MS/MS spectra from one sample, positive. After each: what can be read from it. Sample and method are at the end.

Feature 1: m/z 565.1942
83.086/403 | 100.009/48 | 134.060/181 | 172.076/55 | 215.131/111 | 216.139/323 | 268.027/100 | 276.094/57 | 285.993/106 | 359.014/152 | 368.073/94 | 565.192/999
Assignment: Unassigned. RT = 4.2 min

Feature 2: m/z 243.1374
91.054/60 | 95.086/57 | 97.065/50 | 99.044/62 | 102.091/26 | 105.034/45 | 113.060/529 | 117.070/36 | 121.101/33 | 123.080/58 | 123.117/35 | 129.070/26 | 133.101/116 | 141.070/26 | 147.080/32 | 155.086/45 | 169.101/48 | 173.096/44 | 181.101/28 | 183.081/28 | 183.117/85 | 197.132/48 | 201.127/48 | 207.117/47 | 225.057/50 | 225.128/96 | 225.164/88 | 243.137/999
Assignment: Tentative composition C16H19O2+. (p = 0.84). RT = 4.2 min.
Peak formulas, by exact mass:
243.137 C16H19O2+ (precursor)
225.128 C16H17O+ (loss of H2O)
207.117 C16H15+ (loss of 2 H2O)
201.127 C14H17O+ (loss of C2H2O)
197.132 C15H17+ (loss of CH2O2)
183.117 C14H15+ (loss of C2H4O2)
183.081 C13H11O+ (loss of C3H8O)
181.101 C14H13+ (loss of C2H6O2)
173.096 C12H13O+ (loss of C4H6O)
169.101 C13H13+ (loss of C3H6O2)
155.086 C12H11+ (loss of C4H8O2)
147.080 C10H11O+ (loss of C6H8O)
141.070 C11H9+
133.101 C10H13+
129.070 C10H9+
123.117 C9H15+
121.101 C9H13+
117.070 C9H9+
113.060 C6H9O2+
105.034 C7H5O+
99.044 C5H7O2+
97.065 C6H9O+
95.086 C7H11+
91.054 C7H7+

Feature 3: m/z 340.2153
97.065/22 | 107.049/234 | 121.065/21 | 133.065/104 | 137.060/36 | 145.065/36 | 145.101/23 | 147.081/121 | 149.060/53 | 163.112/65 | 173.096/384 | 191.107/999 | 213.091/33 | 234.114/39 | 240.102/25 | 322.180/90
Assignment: Unassigned. RT = 4.3 min

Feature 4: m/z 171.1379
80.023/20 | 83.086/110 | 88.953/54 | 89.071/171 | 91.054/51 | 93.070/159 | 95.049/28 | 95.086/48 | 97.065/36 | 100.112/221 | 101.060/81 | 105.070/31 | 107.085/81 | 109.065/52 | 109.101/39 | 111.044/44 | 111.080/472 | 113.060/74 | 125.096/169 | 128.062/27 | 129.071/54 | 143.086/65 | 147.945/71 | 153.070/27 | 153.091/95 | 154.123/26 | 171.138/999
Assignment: C10H19O2+; most likely C10H18O2 as [M+H]+. No structure assigned. (p = 0.98). RT = 4.3 min.
Peak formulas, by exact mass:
171.138 C10H19O2+ (precursor)
125.096 C8H13O+ (loss of C2H6O)
113.060 C6H9O2+ (loss of C4H10)
111.080 C7H11O+ (loss of C3H8O)
109.101 C8H13+ (loss of C2H6O2)
109.065 C7H9O+ (loss of C3H10O)
107.085 C8H11+ (loss of C2H8O2)
105.070 C8H9+ (loss of C2H10O2)
101.060 C5H9O2+ (loss of C5H10)
97.065 C6H9O+ (loss of C4H10O)
95.086 C7H11+ (loss of C3H8O2)
93.070 C7H9+ (loss of C3H10O2)
91.054 C7H7+ (loss of C3H12O2)
83.086 C6H11+ (loss of C4H8O2)

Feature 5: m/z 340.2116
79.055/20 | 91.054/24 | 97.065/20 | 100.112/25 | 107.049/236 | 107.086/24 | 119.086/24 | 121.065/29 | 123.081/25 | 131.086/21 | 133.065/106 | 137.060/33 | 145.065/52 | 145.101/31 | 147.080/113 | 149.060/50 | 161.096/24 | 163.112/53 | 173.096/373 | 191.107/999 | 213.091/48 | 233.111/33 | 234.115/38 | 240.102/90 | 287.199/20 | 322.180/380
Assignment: Composition C18H30NO5+; not identified further. (p = 0.97). RT = 4.3 min.
Peak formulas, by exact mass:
191.107 C12H15O2+
173.096 C12H13O+
163.112 C11H15O+
149.060 C9H9O2+
147.080 C10H11O+
145.065 C10H9O+
133.065 C9H9O+
107.049 C7H7O+

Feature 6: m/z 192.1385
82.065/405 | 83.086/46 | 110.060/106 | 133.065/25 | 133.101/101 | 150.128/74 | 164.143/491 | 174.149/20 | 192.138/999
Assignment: C12H18NO+; most likely C12H17NO as [M+H]+. No structure assigned. (p = 0.96). RT = 4.3 min.
Peak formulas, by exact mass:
192.138 C12H18NO+ (precursor)
164.143 C11H18N+ (loss of CO)
150.128 C10H16N+ (loss of C2H2O)
133.101 C10H13+ (loss of C2H5NO)
133.065 C9H9O+ (loss of C3H9N)
110.060 C6H8NO+ (loss of C6H10)
83.086 C6H11+
82.065 C5H8N+
Ranked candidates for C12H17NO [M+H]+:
5-cyclohexyl-1-methylpyrrole-2-carbaldehyde, Cn1c(C=O)ccc1C1CCCCC1 (0.45)
5-cyclohexyl-1-methylpyrrole-3-carbaldehyde, Cn1cc(C=O)cc1C1CCCCC1 (0.11)
not listed (0.44)

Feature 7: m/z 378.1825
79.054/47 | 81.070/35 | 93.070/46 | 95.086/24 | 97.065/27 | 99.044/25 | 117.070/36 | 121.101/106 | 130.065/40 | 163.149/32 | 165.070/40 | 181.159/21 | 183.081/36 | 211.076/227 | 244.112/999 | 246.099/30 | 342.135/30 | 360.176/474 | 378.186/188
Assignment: Unassigned. RT = 4.3 min

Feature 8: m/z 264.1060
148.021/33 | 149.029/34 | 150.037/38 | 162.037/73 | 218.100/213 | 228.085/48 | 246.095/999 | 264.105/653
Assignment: C14H18NO2S+; most likely C14H17NO2S as [M+H]+. No structure assigned. Likely class: Benzothiazoles. (p = 1.00). RT = 4.3 min.
Peak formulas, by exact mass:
264.105 C14H18NO2S+ (precursor)
246.095 C14H16NOS+ (loss of H2O)
228.085 C14H14NS+ (loss of 2 H2O)
218.100 C13H16NS+ (loss of CH2O2)
162.037 C9H8NS+
Ranked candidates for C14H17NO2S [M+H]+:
7-(1,3-benzothiazol-2-yl)heptanoic acid, O=C(O)CCCCCCc1nc2ccccc2s1 (in silico) (0.22)
not listed (0.78)

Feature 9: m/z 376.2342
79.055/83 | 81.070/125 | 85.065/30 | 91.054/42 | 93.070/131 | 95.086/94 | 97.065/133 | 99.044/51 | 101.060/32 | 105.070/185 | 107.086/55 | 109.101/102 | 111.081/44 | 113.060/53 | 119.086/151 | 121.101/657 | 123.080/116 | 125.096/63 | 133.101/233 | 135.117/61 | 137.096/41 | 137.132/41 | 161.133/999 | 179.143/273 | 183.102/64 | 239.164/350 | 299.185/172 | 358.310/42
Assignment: C18H34NO7+; most likely C18H30O7 as [M+NH4]+. No structure assigned. (p = 0.98). RT = 4.3 min.
Peak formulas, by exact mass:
299.185 C16H27O5+ (loss of C2H7NO2)
239.164 C14H23O3+
183.102 C10H15O3+
179.143 C12H19O+
161.133 C12H17+
137.132 C10H17+
137.096 C9H13O+
135.117 C10H15+
133.101 C10H13+
125.096 C8H13O+
121.101 C9H13+
119.086 C9H11+
113.060 C6H9O2+
111.081 C7H11O+
109.101 C8H13+
107.086 C8H11+
105.070 C8H9+
99.044 C5H7O2+
97.065 C6H9O+
95.086 C7H11+
93.070 C7H9+
91.054 C7H7+
81.070 C6H9+
79.055 C6H7+

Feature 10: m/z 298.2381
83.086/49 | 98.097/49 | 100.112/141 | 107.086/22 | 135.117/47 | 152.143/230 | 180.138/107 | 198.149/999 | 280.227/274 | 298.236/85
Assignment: C17H32NO3+; most likely C17H31NO3 as [M+H]+. No structure assigned. Likely class: Fatty Acyls. (p = 0.97). RT = 4.4 min.
Peak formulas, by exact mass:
298.236 C17H32NO3+ (precursor)
280.227 C17H30NO2+ (loss of H2O)
198.149 C11H20NO2+
180.138 C11H18NO+
152.143 C10H18N+
135.117 C10H15+
100.112 C6H14N+
98.097 C6H12N+
83.086 C6H11+
Ranked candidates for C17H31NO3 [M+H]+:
O=C(O)CCCCCCCCCC(=O)NC1CCCCC1 (in silico) (0.16)
CC(C)CCC(C(=O)O)C(C)CC(=O)NC1CCCCC1 (0.07)
2-[4-(cyclohexylamino)-4-oxobutan-2-yl]heptanoic acid, CCCCCC(C(=O)O)C(C)CC(=O)NC1CCCCC1 (0.05)
not listed (0.72)

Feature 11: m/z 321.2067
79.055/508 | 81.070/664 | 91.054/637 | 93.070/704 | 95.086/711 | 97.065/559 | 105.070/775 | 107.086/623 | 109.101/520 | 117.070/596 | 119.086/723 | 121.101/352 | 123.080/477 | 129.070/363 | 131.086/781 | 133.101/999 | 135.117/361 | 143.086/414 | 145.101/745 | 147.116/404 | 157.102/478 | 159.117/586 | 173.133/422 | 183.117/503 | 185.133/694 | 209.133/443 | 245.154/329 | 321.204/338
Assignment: C19H29O4+; most likely C19H28O4 as [M+H]+. No structure assigned. (p = 0.95). RT = 4.4 min.
Peak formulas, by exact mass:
321.204 C19H29O4+ (precursor)
245.154 C16H21O2+ (loss of C3H8O2)
209.133 C16H17+
185.133 C14H17+
173.133 C13H17+
159.117 C12H15+
157.102 C12H13+
147.116 C11H15+
145.101 C11H13+
143.086 C11H11+
135.117 C10H15+
133.101 C10H13+
131.086 C10H11+
129.070 C10H9+
121.101 C9H13+
119.086 C9H11+
117.070 C9H9+
109.101 C8H13+
107.086 C8H11+
105.070 C8H9+
97.065 C6H9O+
95.086 C7H11+
93.070 C7H9+
91.054 C7H7+
81.070 C6H9+
79.055 C6H7+

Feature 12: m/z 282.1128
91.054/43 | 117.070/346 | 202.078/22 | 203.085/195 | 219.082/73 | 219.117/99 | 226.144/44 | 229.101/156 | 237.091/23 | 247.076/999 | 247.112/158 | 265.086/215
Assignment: Tentative composition C17H16NO3+. (p = 0.65). RT = 4.5 min.
Peak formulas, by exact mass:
265.086 C17H13O3+ (loss of NH3)
247.076 C17H11O2+ (loss of H2O + NH3)
219.082 C16H11O+ (loss of CH5NO2)
203.085 C16H11+ (loss of CH5NO3)
117.070 C9H9+
91.054 C7H7+

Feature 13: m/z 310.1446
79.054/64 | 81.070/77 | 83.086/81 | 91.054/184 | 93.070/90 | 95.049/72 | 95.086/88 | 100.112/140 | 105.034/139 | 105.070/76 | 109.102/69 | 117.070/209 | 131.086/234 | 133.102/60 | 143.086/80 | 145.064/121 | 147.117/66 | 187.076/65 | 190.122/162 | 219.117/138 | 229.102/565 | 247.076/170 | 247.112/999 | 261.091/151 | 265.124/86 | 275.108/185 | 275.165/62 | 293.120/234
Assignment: C19H20NO3+; most likely C19H16O3 as [M+NH4]+. No structure assigned. (p = 0.93). RT = 4.5 min.
Peak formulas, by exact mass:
275.108 C19H15O2+ (loss of H2O + NH3)
265.124 C18H17O2+ (loss of CH3NO)
261.091 C18H13O2+ (loss of CH7NO)
247.112 C18H15O+ (loss of CH5NO2)
247.076 C17H11O2+ (loss of C2H9NO)
229.102 C18H13+ (loss of CH7NO3)
219.117 C17H15+ (loss of C2H5NO3)
190.122 C12H16NO+
187.076 C12H11O2+
147.117 C11H15+
145.064 C10H9O+
143.086 C11H11+
133.102 C10H13+
131.086 C10H11+
117.070 C9H9+
109.102 C8H13+
105.070 C8H9+
105.034 C7H5O+
95.086 C7H11+
95.049 C6H7O+
93.070 C7H9+
91.054 C7H7+
83.086 C6H11+
81.070 C6H9+
79.054 C6H7+

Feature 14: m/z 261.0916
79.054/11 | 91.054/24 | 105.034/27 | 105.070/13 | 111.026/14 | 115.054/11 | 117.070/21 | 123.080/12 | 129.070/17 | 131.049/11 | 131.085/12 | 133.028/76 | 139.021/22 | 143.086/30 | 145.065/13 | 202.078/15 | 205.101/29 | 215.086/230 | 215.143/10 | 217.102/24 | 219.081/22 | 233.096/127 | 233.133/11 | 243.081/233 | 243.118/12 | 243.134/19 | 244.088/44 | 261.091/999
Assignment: Composition C18H13O2+; not identified further. (p = 1.00). RT = 4.5 min.
Peak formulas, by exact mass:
261.091 C18H13O2+ (precursor)
244.088 C18H12O+•
243.081 C18H11O+ (loss of H2O)
233.096 C17H13O+ (loss of CO)
219.081 C16H11O+ (loss of C2H2O)
217.102 C17H13+ (loss of CO2)
215.086 C17H11+ (loss of CH2O2)
205.101 C16H13+ (loss of C2O2)
145.065 C10H9O+
133.028 C8H5O2+
131.049 C9H7O+
129.070 C10H9+
115.054 C9H7+
105.034 C7H5O+
91.054 C7H7+
79.054 C6H7+

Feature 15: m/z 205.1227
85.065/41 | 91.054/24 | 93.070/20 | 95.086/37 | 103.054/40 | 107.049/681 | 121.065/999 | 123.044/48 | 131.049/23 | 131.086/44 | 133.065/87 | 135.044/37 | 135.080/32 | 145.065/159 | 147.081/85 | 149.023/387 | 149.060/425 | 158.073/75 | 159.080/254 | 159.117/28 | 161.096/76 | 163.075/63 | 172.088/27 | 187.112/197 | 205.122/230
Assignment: Composition C13H17O2+; not identified further. (p = 1.00). RT = 4.5 min.
Peak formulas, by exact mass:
205.122 C13H17O2+ (precursor)
187.112 C13H15O+ (loss of H2O)
163.075 C10H11O2+ (loss of C3H6)
161.096 C11H13O+ (loss of C2H4O)
159.080 C11H11O+ (loss of C2H6O)
149.060 C9H9O2+ (loss of C4H8)
147.081 C10H11O+ (loss of C3H6O)
145.065 C10H9O+ (loss of C3H8O)
133.065 C9H9O+ (loss of C4H8O)
131.086 C10H11+ (loss of C3H6O2)
123.044 C7H7O2+ (loss of C6H10)
121.065 C8H9O+ (loss of C5H8O)
107.049 C7H7O+ (loss of C6H10O)
103.054 C8H7+
85.065 C5H9O+

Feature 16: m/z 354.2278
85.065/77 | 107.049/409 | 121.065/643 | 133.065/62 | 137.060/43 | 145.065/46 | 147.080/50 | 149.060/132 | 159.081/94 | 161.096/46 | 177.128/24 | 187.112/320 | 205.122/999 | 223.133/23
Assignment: Composition C19H32NO5+; not identified further. (p = 0.99). RT = 4.5 min.
Peak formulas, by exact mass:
205.122 C13H17O2+
187.112 C13H15O+
161.096 C11H13O+
159.081 C11H11O+
149.060 C9H9O2+
147.080 C10H11O+
145.065 C10H9O+
137.060 C8H9O2+
133.065 C9H9O+
121.065 C8H9O+
107.049 C7H7O+
85.065 C5H9O+

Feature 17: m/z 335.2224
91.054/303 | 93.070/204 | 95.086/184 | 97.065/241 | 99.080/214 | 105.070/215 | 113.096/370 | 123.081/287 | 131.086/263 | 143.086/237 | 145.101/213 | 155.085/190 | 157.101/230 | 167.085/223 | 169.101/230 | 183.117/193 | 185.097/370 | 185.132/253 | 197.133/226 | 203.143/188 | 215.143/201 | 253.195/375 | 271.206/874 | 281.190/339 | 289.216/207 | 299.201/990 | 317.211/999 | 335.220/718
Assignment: Composition C20H31O4+; not identified further. (p = 1.00). RT = 4.5 min.
Peak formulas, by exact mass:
335.220 C20H31O4+ (precursor)
317.211 C20H29O3+ (loss of H2O)
299.201 C20H27O2+ (loss of 2 H2O)
289.216 C19H29O2+ (loss of CH2O2)
281.190 C20H25O+ (loss of 3 H2O)
271.206 C19H27O+ (loss of CH2O2 + H2O)
253.195 C19H25+ (loss of CH6O4)
215.143 C15H19O+
203.143 C14H19O+
185.132 C14H17+
183.117 C14H15+
169.101 C13H13+
167.085 C13H11+
157.101 C12H13+
155.085 C12H11+
145.101 C11H13+
143.086 C11H11+
131.086 C10H11+
113.096 C7H13O+
105.070 C8H9+
99.080 C6H11O+
97.065 C6H9O+
95.086 C7H11+
93.070 C7H9+
91.054 C7H7+

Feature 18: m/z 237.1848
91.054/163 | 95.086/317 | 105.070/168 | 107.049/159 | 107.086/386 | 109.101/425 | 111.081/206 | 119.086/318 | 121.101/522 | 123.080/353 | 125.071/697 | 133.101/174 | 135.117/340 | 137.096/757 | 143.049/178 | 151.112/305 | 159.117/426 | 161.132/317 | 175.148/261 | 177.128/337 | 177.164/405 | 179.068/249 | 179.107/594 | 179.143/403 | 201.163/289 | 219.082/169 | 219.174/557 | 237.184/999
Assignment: Composition C15H25O2+; not identified further. (p = 1.00). RT = 4.5 min.
Peak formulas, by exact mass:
237.184 C15H25O2+ (precursor)
219.174 C15H23O+ (loss of H2O)
201.163 C15H21+ (loss of 2 H2O)
179.143 C12H19O+ (loss of C3H6O)
179.107 C11H15O2+ (loss of C4H10)
177.164 C13H21+ (loss of C2H4O2)
177.128 C12H17O+ (loss of C3H8O)
175.148 C13H19+ (loss of C2H6O2)
161.132 C12H17+ (loss of C3H8O2)
159.117 C12H15+ (loss of C3H10O2)
151.112 C10H15O+ (loss of C5H10O)
137.096 C9H13O+
135.117 C10H15+
133.101 C10H13+
121.101 C9H13+
119.086 C9H11+
111.081 C7H11O+
109.101 C8H13+
107.086 C8H11+
107.049 C7H7O+
105.070 C8H9+
95.086 C7H11+
91.054 C7H7+

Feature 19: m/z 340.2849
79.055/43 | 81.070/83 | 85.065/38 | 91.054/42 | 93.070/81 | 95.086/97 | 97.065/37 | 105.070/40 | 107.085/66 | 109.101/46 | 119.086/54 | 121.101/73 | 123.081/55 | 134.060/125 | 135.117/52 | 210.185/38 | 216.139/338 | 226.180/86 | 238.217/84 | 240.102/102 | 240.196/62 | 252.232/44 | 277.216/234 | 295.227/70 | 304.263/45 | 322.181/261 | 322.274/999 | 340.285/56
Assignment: Composition C20H38NO3+; not identified further. (p = 1.00). RT = 4.8 min.
Peak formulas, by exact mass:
340.285 C20H38NO3+ (precursor)
322.274 C20H36NO2+ (loss of H2O)
304.263 C20H34NO+ (loss of 2 H2O)
295.227 C18H31O3+ (loss of C2H7N)
277.216 C18H29O2+ (loss of C2H9NO)
252.232 C16H30NO+ (loss of C4H8O2)
240.196 C14H26NO2+
238.217 C15H28NO+
226.180 C13H24NO2+
135.117 C10H15+
134.060 C8H8NO+
121.101 C9H13+
119.086 C9H11+
109.101 C8H13+
107.085 C8H11+
95.086 C7H11+
93.070 C7H9+
91.054 C7H7+
81.070 C6H9+
79.055 C6H7+

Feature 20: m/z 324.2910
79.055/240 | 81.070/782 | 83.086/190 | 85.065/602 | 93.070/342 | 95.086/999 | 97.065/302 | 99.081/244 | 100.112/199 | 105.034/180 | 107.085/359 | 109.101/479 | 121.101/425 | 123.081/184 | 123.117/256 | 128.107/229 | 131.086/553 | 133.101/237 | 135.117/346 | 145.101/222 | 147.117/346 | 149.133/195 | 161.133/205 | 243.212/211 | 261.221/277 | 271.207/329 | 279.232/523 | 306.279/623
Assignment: No confident match or formula. RT = 4.8 min

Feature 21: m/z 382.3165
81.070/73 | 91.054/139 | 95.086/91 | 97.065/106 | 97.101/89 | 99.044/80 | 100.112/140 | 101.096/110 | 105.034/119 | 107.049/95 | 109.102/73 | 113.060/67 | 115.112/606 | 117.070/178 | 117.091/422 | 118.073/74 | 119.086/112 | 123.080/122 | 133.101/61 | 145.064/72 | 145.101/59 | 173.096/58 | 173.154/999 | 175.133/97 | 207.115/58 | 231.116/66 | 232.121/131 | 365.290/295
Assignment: C19H44NO6+; most likely C19H40O6 as [M+NH4]+. No structure assigned. Likely class: Organooxygen compounds. (p = 0.94). RT = 4.8 min.
Peak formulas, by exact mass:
365.290 C19H41O6+ (loss of NH3)
175.133 C9H19O3+
173.154 C10H21O2+
145.101 C11H13+
133.101 C10H13+
119.086 C9H11+
117.091 C6H13O2+
117.070 C9H9+
115.112 C7H15O+
113.060 C6H9O2+
109.102 C8H13+
107.049 C7H7O+
105.034 C7H5O+
101.096 C6H13O+
99.044 C5H7O2+
97.101 C7H13+
97.065 C6H9O+
95.086 C7H11+
91.054 C7H7+
81.070 C6H9+
Ranked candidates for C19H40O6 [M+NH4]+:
5,8,11,14-tetramethyl-4,7,10,13,16-pentaoxaicosan-2-ol, CCCCOCC(C)OCC(C)OCC(C)OCC(C)OCC(C)O (0.07)
CCCCOC(C)COC(C)COC(C)COC(C)COC(C)CO (0.04)
not listed (0.89)

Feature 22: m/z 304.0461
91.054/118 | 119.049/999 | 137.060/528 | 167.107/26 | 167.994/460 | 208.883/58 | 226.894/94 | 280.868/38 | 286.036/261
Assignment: C15H14NO2S2+; most likely C15H13NO2S2 as [M+H]+. No structure assigned. Likely class: Benzothiazoles. (p = 0.97). RT = 4.8 min.
Peak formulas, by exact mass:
286.036 C15H12NOS2+ (loss of H2O)
167.994 C7H6NS2+
137.060 C8H9O2+
119.049 C8H7O+
91.054 C7H7+

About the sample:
Source: Marinobacter
Mass spectrometer: Q Exactive
Preparation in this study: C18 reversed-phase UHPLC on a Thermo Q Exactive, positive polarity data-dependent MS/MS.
This injection: treatment: iron 3 mM
Title: Bacterial inhibitory zone exp 20190118
